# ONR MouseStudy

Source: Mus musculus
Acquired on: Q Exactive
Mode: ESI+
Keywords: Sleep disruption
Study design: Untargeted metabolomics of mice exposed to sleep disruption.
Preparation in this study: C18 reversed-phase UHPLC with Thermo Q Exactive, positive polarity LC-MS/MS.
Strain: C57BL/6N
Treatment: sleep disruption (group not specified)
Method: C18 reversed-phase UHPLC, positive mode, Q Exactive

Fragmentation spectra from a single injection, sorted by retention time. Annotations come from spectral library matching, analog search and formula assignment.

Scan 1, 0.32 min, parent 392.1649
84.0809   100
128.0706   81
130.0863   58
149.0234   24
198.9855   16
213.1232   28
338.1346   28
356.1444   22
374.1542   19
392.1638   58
Fragments: 338.1346 C15H20N3O6+, 130.0863 C6H12NO2+, 128.0706 C6H10NO2+, 84.0809 C5H10N+. Likely formula C15H25N3O9 ([M+H]+, ion C15H26N3O9+). Likely class: Carboxylic acids and derivatives.

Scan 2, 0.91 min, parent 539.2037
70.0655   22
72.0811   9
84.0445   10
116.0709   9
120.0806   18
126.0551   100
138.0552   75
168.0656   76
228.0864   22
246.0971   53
Formula C21H34N2O14, ion [M+H]+. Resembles (DAG)(NAM)-None (CC(=O)NC1C(OC2C(CO)OC(O)C(NC(C)=O)C2OC(C)C(=O)O)OC(COC(C)=O)C(O)C1O) but not peak for peak; possibly an isomer. (Organic oxygen compounds > Organooxygen compounds)

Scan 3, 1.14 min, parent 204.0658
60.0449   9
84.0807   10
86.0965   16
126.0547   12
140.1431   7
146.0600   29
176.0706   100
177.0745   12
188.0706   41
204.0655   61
Likely formula C11H9NO3 ([M+H]+, ion C11H10NO3+).

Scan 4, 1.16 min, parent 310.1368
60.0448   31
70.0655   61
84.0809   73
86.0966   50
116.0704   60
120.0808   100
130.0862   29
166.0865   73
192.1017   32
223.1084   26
Fragments: 166.0865 C9H12NO2+, 120.0808 C8H10N+, 84.0809 C5H10N+. Likely formula C14H19N3O5 ([M+H]+, ion C14H20N3O5+).
Candidates for C14H19N3O5 [M+H]+, with the chance of each: Ser-Gly-Phe, NC(CO)C(=O)NCC(=O)NC(Cc1ccccc1)C(=O)O 10%; other 90%

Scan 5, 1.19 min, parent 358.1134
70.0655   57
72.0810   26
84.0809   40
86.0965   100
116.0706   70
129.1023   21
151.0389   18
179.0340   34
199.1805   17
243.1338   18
Assigned ions: 116.0706 C5H10NO2+, 86.0965 C5H12N+, 70.0655 C4H8N+. The ion is C15H20NO9+.

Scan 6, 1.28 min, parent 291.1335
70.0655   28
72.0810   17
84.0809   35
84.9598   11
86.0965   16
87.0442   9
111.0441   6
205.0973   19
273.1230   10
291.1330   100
The ion is C15H19N2O4+.

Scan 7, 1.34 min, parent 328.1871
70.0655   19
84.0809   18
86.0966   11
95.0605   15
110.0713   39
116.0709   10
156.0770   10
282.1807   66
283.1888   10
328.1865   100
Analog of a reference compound (CCCCCCCCC(=O)NC(Cc1c[nH]cn1)C(=O)O); mass difference +31.9898, +O2. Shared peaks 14, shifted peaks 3. That gives C15H25N3O5 ([M+H]+). The link is tentative.

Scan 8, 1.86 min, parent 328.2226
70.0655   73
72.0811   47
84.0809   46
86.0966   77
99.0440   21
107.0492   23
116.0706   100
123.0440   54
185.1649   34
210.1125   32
Fragments: 123.0440 C7H7O2+, 116.0706 C5H10NO2+, 86.0966 C5H12N+, 70.0655 C4H8N+. Likely formula C16H29N3O4 ([M+H]+, ion C16H30N3O4+).

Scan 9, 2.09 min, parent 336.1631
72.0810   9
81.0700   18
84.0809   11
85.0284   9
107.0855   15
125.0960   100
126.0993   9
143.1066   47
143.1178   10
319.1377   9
Likely formula C14H22O8 ([M+NH4]+, ion C14H26NO8+).

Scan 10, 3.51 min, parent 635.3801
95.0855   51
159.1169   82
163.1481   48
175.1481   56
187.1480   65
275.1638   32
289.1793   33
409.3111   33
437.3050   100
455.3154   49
The ion is C35H55O10+. This ion alone may not settle the call.

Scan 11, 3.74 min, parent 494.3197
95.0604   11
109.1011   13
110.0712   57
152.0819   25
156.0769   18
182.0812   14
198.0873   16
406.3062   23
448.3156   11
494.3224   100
Likely formula C26H43N3O6 ([M+H]+, ion C26H44N3O6+).
Candidates for C26H43N3O6 [M+H]+, with the chance of each: CC(=O)N(C(=O)CCCCCCCCCCCCCCCCC(=O)O)C(Cc1cnc[nH]1)C(=O)O (in silico) 17%; other 83%

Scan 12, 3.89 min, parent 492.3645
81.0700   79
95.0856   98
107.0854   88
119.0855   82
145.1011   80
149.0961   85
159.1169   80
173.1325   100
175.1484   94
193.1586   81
The ion is C29H50NO5+.

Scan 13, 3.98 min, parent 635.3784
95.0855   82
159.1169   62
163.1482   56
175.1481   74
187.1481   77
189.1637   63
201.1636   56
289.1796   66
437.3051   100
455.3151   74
The ion is C35H55O10+. This ion alone may not settle the call.

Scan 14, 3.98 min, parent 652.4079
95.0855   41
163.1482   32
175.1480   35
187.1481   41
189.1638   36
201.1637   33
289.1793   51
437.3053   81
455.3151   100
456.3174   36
The ion is C35H58NO10+.

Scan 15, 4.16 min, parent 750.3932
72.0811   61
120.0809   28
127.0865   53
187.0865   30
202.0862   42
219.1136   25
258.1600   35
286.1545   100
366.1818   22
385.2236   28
Fragments: 286.1545 C16H20N3O2+, 127.0865 C6H11N2O+, 72.0811 C4H10N+. The ion is C42H52N7O6+. Likely class: Polypeptides.

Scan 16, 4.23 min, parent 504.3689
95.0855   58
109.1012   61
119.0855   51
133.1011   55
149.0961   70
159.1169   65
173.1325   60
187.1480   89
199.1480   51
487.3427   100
Likely formula C30H46O5 ([M+NH4]+, ion C30H50NO5+).

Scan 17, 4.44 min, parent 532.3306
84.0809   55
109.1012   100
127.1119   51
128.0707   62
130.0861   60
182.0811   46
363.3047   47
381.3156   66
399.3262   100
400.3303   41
Fragments: 399.3262 C24H47O2S+, 381.3156 C24H45OS+, 109.1012 C8H13+. The ion is C27H50NO7S+. Likely class: Steroids and steroid derivatives.

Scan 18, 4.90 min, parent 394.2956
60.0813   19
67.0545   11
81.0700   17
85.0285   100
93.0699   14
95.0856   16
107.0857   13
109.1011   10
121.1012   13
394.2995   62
Assigned ions: 107.0857 C8H11+, 95.0856 C7H11+, 93.0699 C7H9+, 85.0285 C4H5O2+, 81.0700 C6H9+, 60.0813 C3H10N+. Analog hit: CAR 20:4 | [M+H]+ | delta -54.0470 | -C4H6. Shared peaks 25, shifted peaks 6. So [M+H]+ of C23H39NO4. The formula is firmer than the structure.

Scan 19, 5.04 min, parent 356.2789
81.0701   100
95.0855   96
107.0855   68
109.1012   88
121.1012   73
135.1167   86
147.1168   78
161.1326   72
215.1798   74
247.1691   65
Peaks explained: 109.1012 C8H13+, 95.0855 C7H11+, 81.0701 C6H9+. Level 3: related to the [M+NH4]+ ion of Deoxycholic acid, CC(CCC(=O)O)C1CCC2C3CCC4CC(O)CCC4(C)C3CC(O)C12C, with -C4H6 (-54.0470 Da). (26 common, 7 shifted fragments) Formula C20H34O4, [M+NH4]+. The scaffold is a hypothesis.

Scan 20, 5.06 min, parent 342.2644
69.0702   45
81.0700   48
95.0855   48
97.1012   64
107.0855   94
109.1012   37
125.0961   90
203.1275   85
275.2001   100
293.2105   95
Likely formula C19H32O4 ([M+NH4]+, ion C19H36NO4+).
